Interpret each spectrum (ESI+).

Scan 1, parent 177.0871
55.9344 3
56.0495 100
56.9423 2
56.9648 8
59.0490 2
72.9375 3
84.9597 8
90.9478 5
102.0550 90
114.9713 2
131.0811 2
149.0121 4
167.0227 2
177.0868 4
Ion C6H13N2O4+, likely [M+H]+ of C6H12N2O4; structure open. Class: Carboxylic acids and derivatives. Retention time: 0.2 min. Energy setting: 35.
Candidates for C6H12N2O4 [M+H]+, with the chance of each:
- Ethylenediaminediacetic acid, O=C(O)CNCCNCC(=O)O 0.40
- 2-[2-aminoethyl(carboxymethyl)amino]acetic acid, NCCN(CC(=O)O)CC(=O)O 0.11
- not listed 0.49
Annotated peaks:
- 56.0495: C3H6N+
- 102.0550: C4H8NO2+ loss of C2H5NO2
- 177.0868: C6H13N2O4+ (precursor)

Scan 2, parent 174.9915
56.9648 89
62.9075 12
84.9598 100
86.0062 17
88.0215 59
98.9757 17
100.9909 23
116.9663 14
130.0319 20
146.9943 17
Unknown. Retention time: 0.3 min. Energy setting: 35.

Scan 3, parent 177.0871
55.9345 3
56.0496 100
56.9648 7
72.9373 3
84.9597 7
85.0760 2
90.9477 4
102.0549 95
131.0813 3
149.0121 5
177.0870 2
Ion C6H13N2O4+, likely [M+H]+ of C6H12N2O4; structure open. Class: Carboxylic acids and derivatives. Retention time: 0.3 min. Energy setting: 35.
Candidates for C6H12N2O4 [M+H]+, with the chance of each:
- Ethylenediaminediacetic acid, O=C(O)CNCCNCC(=O)O 0.30
- 2-amino-3-(carboxymethylamino)butanoic acid, CC(NCC(=O)O)C(N)C(=O)O 0.05
- 2-amino-4-(carboxymethylamino)butanoic acid, NC(CCNCC(=O)O)C(=O)O (in silico) 0.03
- not listed 0.62
Annotated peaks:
- 56.0496: C3H6N+
- 102.0549: C4H8NO2+ loss of C2H5NO2
- 177.0870: C6H13N2O4+ (precursor)

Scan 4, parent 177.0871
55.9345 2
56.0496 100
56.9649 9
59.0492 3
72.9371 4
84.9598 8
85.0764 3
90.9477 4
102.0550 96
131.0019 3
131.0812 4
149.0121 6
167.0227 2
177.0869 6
Ion C6H13N2O4+, likely [M+H]+ of C6H12N2O4; structure open. Class: Carboxylic acids and derivatives. Retention time: 0.4 min. Energy setting: 35.
Candidates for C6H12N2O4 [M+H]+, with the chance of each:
- Ethylenediaminediacetic acid, O=C(O)CNCCNCC(=O)O 0.29
- 2-amino-3-(carboxymethylamino)butanoic acid, CC(NCC(=O)O)C(N)C(=O)O 0.05
- 2-amino-4-(carboxymethylamino)butanoic acid, NC(CCNCC(=O)O)C(=O)O (in silico) 0.03
- not listed 0.63
Annotated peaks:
- 56.0496: C3H6N+
- 102.0550: C4H8NO2+ loss of C2H5NO2
- 177.0869: C6H13N2O4+ (precursor)

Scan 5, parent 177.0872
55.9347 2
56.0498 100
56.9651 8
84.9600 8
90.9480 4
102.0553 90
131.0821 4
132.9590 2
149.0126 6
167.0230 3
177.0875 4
Ion C6H13N2O4+, likely [M+H]+ of C6H12N2O4; structure open. Class: Carboxylic acids and derivatives. Retention time: 0.4 min. Energy setting: 35.
Candidates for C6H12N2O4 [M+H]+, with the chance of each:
- Ethylenediaminediacetic acid, O=C(O)CNCCNCC(=O)O 0.30
- 2-amino-3-(carboxymethylamino)butanoic acid, CC(NCC(=O)O)C(N)C(=O)O 0.05
- 2-amino-4-(carboxymethylamino)butanoic acid, NC(CCNCC(=O)O)C(=O)O (in silico) 0.03
- not listed 0.62
Annotated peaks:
- 56.0498: C3H6N+
- 102.0553: C4H8NO2+ loss of C2H5NO2
- 177.0875: C6H13N2O4+ (precursor)

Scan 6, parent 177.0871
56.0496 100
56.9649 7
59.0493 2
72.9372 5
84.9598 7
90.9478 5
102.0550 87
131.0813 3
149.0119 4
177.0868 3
Ion C6H13N2O4+, likely [M+H]+ of C6H12N2O4; structure open. Class: Carboxylic acids and derivatives. Retention time: 0.5 min. Energy setting: 35.
Candidates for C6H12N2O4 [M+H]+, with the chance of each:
- Ethylenediaminediacetic acid, O=C(O)CNCCNCC(=O)O 0.30
- 2-amino-3-(carboxymethylamino)butanoic acid, CC(NCC(=O)O)C(N)C(=O)O 0.05
- 2-amino-4-(carboxymethylamino)butanoic acid, NC(CCNCC(=O)O)C(=O)O (in silico) 0.03
- not listed 0.62
Annotated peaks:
- 56.0496: C3H6N+
- 102.0550: C4H8NO2+ loss of C2H5NO2
- 177.0868: C6H13N2O4+ (precursor)

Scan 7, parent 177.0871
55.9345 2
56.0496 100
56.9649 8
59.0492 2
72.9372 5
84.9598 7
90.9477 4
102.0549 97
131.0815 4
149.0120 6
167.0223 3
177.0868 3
Ion C6H13N2O4+, likely [M+H]+ of C6H12N2O4; structure open. Class: Carboxylic acids and derivatives. Retention time: 0.5 min. Energy setting: 35.
Candidates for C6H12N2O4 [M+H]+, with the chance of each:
- Ethylenediaminediacetic acid, O=C(O)CNCCNCC(=O)O 0.40
- 2-[2-aminoethyl(carboxymethyl)amino]acetic acid, NCCN(CC(=O)O)CC(=O)O 0.11
- not listed 0.49
Annotated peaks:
- 56.0496: C3H6N+
- 102.0549: C4H8NO2+ loss of C2H5NO2
- 177.0868: C6H13N2O4+ (precursor)

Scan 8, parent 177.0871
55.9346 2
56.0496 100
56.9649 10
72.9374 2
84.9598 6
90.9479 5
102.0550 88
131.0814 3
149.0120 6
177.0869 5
Ion C6H13N2O4+, likely [M+H]+ of C6H12N2O4; structure open. Class: Carboxylic acids and derivatives. Retention time: 0.6 min. Energy setting: 35.
Candidates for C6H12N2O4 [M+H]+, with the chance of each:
- Ethylenediaminediacetic acid, O=C(O)CNCCNCC(=O)O 0.30
- 2-amino-3-(carboxymethylamino)butanoic acid, CC(NCC(=O)O)C(N)C(=O)O 0.05
- 2-amino-4-(carboxymethylamino)butanoic acid, NC(CCNCC(=O)O)C(=O)O (in silico) 0.03
- not listed 0.62
Annotated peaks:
- 56.0496: C3H6N+
- 102.0550: C4H8NO2+ loss of C2H5NO2
- 177.0869: C6H13N2O4+ (precursor)

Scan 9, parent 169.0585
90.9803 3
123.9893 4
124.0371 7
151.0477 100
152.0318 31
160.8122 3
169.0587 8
Best structure, with high confidence: Glutamine, NC(=O)CCC(N)C(=O)O (C5H10N2O3, [M+Na]+). Class: Carboxylic acids and derivatives. Retention time: 1.0 min. Energy setting: 35.
Candidates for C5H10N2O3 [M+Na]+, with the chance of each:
- Glutamine, NC(=O)CCC(N)C(=O)O 0.94
- not listed 0.06
Annotated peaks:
- 124.0371: C4H7NNaO2+ loss of CH3NO
- 151.0477: C5H8N2NaO2+ loss of H2O
- 152.0318: C5H7NNaO3+ loss of NH3
- 169.0587: C5H10N2NaO3+ (precursor)

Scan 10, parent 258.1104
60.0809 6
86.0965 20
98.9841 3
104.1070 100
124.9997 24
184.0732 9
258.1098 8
No confident match or formula. Retention time: 1.0 min. Energy setting: 35.

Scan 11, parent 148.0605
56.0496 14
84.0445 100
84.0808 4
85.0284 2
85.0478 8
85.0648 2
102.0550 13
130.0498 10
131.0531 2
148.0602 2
glutamic acid, C5H9NO4, [M+H]+, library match (level 2). SMILES NC(CCC(=O)O)C(=O)O Stereochemistry is not determined. Compound class: Organic acids and derivatives / Carboxylic acids and derivatives. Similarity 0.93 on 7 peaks. Retention time: 1.0 min. Energy setting: 35.
Annotated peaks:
- 56.0496: C3H6N+ loss of C2H4O4
- 84.0445: C4H6NO+ loss of CH2O2 + H2O
- 85.0284: C4H5O2+ loss of CH5NO2
- 102.0550: C4H8NO2+ loss of CH2O2
- 130.0498: C5H8NO3+ loss of H2O
- 148.0602: C5H10NO4+ (precursor)

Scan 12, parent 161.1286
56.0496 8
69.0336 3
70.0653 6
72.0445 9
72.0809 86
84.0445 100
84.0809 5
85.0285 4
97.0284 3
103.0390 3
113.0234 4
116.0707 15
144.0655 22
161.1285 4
Composition C7H17N2O2+; not identified further. Retention time: 1.0 min. Energy setting: 35.
Annotated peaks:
- 56.0496: C3H6N+
- 70.0653: C4H8N+ loss of C3H9NO2
- 72.0445: C3H6NO+ loss of C4H11NO
- 72.0809: C4H10N+ loss of C3H7NO2
- 84.0445: C4H6NO+ loss of C3H11NO
- 84.0809: C5H10N+ loss of C2H7NO2
- 116.0707: C5H10NO2+ loss of C2H7N
- 161.1285: C7H17N2O2+ (precursor)

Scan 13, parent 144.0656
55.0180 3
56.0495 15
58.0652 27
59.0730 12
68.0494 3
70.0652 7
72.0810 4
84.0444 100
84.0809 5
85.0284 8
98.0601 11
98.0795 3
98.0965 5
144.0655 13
Composition C6H10NO3+; not identified further. Class: Carboxylic acids and derivatives. Retention time: 1.1 min. Energy setting: 35.
Annotated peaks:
- 56.0495: C3H6N+ loss of C3H4O3
- 58.0652: C3H8N+ loss of C3H2O3
- 70.0652: C4H8N+ loss of C2H2O3
- 84.0444: C4H6NO+ loss of C2H4O2
- 85.0284: C4H5O2+ loss of C2H5NO
- 98.0601: C5H8NO+ loss of CH2O2
- 144.0655: C6H10NO3+ (precursor)

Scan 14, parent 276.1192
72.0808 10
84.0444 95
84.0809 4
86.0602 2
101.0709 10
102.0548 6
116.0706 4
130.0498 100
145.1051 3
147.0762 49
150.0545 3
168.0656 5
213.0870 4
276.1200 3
Composition C10H18N3O6+; not identified further. Class: Carboxylic acids and derivatives. Retention time: 1.1 min. Energy setting: 35.
Annotated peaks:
- 72.0808: C4H10N+
- 84.0444: C4H6NO+
- 101.0709: C4H9N2O+
- 102.0548: C4H8NO2+
- 116.0706: C5H10NO2+
- 130.0498: C5H8NO3+
- 147.0762: C5H11N2O3+
- 168.0656: C8H10NO3+
- 213.0870: C9H13N2O4+ loss of CH5NO2
- 276.1200: C10H18N3O6+ (precursor)

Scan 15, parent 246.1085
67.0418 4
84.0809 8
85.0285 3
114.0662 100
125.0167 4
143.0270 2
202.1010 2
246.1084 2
Ion C9H16N3O5+, likely [M+H]+ of C9H15N3O5; structure open. Retention time: 1.1 min. Energy setting: 35.
Annotated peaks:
- 84.0809: C5H10N+
- 114.0662: C4H8N3O+
- 246.1084: C9H16N3O5+ (precursor)

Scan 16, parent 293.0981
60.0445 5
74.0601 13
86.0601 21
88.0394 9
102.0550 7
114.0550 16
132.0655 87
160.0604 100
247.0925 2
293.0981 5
[M+H]+, C10H16N2O8, O=C(O)CN(CCN(CC(=O)O)CC(=O)O)CC(=O)O, EDTA [level 2]. Belongs to Organic acids and derivatives > Carboxylic acids and derivatives. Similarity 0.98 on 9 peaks. Retention time: 1.1 min. Energy setting: 35.
Annotated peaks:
- 60.0445: C2H6NO+
- 74.0601: C3H8NO+
- 86.0601: C4H8NO+
- 88.0394: C3H6NO2+
- 102.0550: C4H8NO2+
- 114.0550: C5H8NO2+
- 132.0655: C5H10NO3+
- 160.0604: C6H10NO4+ (*CCN(CC(=O)O)CC(=O)O)
- 247.0925: C9H15N2O6+ loss of CH2O2
- 293.0981: C10H17N2O8+ (precursor)

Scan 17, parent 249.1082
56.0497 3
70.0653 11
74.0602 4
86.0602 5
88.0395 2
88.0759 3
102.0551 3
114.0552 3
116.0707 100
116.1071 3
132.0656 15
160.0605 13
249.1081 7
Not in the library, but it fragments like EDTA (O=C(O)CN(CCN(CC(=O)O)CC(=O)O)CC(=O)O) offset by -43.9898 = -CO2. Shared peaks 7, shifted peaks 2. Ion C9H17N2O6+, neutral C9H16N2O6. Reads as a carboxyl group missing. The scaffold is a hypothesis. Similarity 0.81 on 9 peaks. Retention time: 1.1 min. Energy setting: 35.
Annotated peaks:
- 56.0497: C3H6N+
- 70.0653: C4H8N+
- 74.0602: C3H8NO+
- 86.0602: C4H8NO+
- 88.0395: C3H6NO2+
- 88.0759: C4H10NO+
- 102.0551: C4H8NO2+
- 114.0552: C5H8NO2+
- 116.0707: C5H10NO2+
- 132.0656: C5H10NO3+
- 160.0605: C6H10NO4+ loss of C3H7NO2
- 249.1081: C9H17N2O6+ (precursor)

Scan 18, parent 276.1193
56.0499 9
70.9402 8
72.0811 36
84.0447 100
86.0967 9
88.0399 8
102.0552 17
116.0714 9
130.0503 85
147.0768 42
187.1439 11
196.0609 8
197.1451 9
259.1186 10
Composition C10H18N3O6+; not identified further. Class: Carboxylic acids and derivatives. Retention time: 1.1 min. Energy setting: 35.
Annotated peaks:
- 56.0499: C3H6N+
- 72.0811: C4H10N+
- 84.0447: C4H6NO+
- 86.0967: C5H12N+
- 88.0399: C3H6NO2+
- 102.0552: C4H8NO2+
- 116.0714: C5H10NO2+
- 130.0503: C5H8NO3+
- 147.0768: C5H11N2O3+
- 196.0609: C9H10NO4+ loss of CH8N2O2

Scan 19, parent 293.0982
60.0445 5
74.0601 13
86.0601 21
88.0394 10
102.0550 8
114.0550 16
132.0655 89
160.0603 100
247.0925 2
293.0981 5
Level 2: EDTA | C10H16N2O8 | [M+H]+ | O=C(O)CN(CCN(CC(=O)O)CC(=O)O)CC(=O)O. Class: Carboxylic acids and derivatives. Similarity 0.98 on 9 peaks. Retention time: 1.2 min. Energy setting: 35.
Annotated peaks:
- 60.0445: C2H6NO+
- 74.0601: C3H8NO+
- 86.0601: C4H8NO+
- 88.0394: C3H6NO2+
- 102.0550: C4H8NO2+
- 114.0550: C5H8NO2+
- 132.0655: C5H10NO3+
- 160.0603: C6H10NO4+ (*CCN(CC(=O)O)CC(=O)O)
- 247.0925: C9H15N2O6+ loss of CH2O2
- 293.0981: C10H17N2O8+ (precursor)

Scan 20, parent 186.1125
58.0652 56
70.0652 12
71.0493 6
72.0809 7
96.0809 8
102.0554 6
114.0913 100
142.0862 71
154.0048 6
Composition C9H16NO3+; not identified further. Retention time: 1.2 min. Energy setting: 35.
Annotated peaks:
- 58.0652: C3H8N+
- 70.0652: C4H8N+
- 71.0493: C4H7O+
- 72.0809: C4H10N+
- 96.0809: C6H10N+ loss of C3H6O3
- 102.0554: C4H8NO2+ loss of C5H8O
- 114.0913: C6H12NO+ loss of C3H4O2
- 142.0862: C7H12NO2+ loss of C2H4O

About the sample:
Mass spectrometer: Thermo Orbitrap ID-X tribrid
Sample: run type: pooled QC; material: Blood (plasma); chromatography: Reversed phase; Thermo Accucore C18 (100 2.1mm, 2.6um)
Study: Metabolomics of COVID patients
